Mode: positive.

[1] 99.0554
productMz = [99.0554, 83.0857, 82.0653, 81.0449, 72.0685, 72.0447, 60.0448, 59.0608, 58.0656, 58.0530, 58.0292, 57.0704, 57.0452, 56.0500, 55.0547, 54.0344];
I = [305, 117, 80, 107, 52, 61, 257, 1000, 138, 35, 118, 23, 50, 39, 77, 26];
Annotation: Ion formula C4H7N2O+; adduct and structure open. It comes off at 383 s.
Peak assignments: 99.0554 C4H7N2O+ (precursor); 81.0449 C4H5N2+; 72.0447 C3H6NO+; 60.0448 C2H6NO+; 58.0292 C2H4NO+; 57.0452 C2H5N2+

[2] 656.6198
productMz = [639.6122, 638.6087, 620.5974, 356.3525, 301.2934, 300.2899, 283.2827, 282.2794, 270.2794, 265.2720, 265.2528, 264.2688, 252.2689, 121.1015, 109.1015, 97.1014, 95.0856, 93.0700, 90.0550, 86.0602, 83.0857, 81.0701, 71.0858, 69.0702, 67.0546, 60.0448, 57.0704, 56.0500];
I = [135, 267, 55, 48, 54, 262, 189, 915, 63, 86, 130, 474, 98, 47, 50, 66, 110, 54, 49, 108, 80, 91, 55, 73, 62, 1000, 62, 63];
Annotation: Ion formula C40H82NO5+; adduct and structure open. Likely class: Sphingolipids. It comes off at 384 s.
Peak assignments: 638.6087 C40H80NO4+; 620.5974 C40H78NO3+; 356.3525 C22H46NO2+; 300.2899 C18H38NO2+; 282.2794 C18H36NO+; 270.2794 C17H36NO+; 265.2528 C18H33O+; 264.2688 C18H34N+; 252.2689 C17H34N+; 121.1015 C9H13+; 109.1015 C8H13+; 97.1014 C7H13+; 95.0856 C7H11+; 93.0700 C7H9+; 90.0550 C3H8NO2+; 86.0602 C4H8NO+; 83.0857 C6H11+; 81.0701 C6H9+; 71.0858 C5H11+; 69.0702 C5H9+; 67.0546 C5H7+; 60.0448 C2H6NO+; 57.0704 C4H9+; 56.0500 C3H6N+

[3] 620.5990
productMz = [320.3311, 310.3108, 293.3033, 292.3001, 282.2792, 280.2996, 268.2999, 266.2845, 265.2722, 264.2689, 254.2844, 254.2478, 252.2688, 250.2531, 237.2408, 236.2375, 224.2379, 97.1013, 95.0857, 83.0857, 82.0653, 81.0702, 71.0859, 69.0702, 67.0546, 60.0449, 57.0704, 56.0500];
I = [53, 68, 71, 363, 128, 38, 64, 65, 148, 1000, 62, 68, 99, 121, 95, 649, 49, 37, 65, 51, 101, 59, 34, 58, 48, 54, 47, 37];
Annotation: Level 3: Cer 40:2;O2 | C40H77NO3 | [M+H]+. It comes off at 385 s.
Peak assignments: 320.3311 C22H42N+; 310.3108 C20H40NO+; 292.3001 C20H38N+; 282.2792 C18H36NO+; 268.2999 C18H38N+; 266.2845 C18H36N+; 264.2689 C18H34N+; 254.2844 C17H36N+; 254.2478 C16H32NO+; 252.2688 C17H34N+; 250.2531 C17H32N+; 236.2375 C16H30N+; 224.2379 C15H30N+; 95.0857 C7H11+; 83.0857 C6H11+; 82.0653 C5H8N+; 81.0702 C6H9+; 69.0702 C5H9+; 67.0546 C5H7+; 60.0449 C2H6NO+; 57.0704 C4H9+

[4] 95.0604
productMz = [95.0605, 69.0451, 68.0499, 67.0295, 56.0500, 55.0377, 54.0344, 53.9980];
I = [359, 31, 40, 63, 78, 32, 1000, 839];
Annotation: Ion formula C5H7N2+; adduct and structure open. It comes off at 407 s.
Peak assignments: 95.0605 C5H7N2+ (precursor); 67.0295 C3H3N2+; 56.0500 C3H6N+; 54.0344 C3H4N+

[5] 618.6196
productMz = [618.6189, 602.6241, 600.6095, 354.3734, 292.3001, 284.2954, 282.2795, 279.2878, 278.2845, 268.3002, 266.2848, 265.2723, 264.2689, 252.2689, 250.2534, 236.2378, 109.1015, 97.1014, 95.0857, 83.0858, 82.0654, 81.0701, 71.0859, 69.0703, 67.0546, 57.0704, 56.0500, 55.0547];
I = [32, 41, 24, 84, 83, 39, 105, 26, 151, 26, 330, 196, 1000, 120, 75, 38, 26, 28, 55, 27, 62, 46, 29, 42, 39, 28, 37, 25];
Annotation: Cer 18:1;O2/23:0, C41H81NO3, [M+H-H2O]+; ceramide by its class-specific fragments. It comes off at 409 s.
Peak assignments: 618.6189 C41H80NO2+ (precursor); 354.3734 C23H48NO+; 292.3001 C20H38N+; 282.2795 C18H36NO+; 278.2845 C19H36N+; 266.2848 C18H36N+; 264.2689 C18H34N+; 252.2689 C17H34N+; 250.2534 C17H32N+; 95.0857 C7H11+; 82.0654 C5H8N+; 81.0701 C6H9+; 69.0703 C5H9+

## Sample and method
Organism or sample type: Mus musculus
Acquired on: Q-Exactive
Preparation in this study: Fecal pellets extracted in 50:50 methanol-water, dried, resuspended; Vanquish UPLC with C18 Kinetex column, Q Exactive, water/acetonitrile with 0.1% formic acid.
Sample metadata: material: feces
Data set: assorted dataset
Accession: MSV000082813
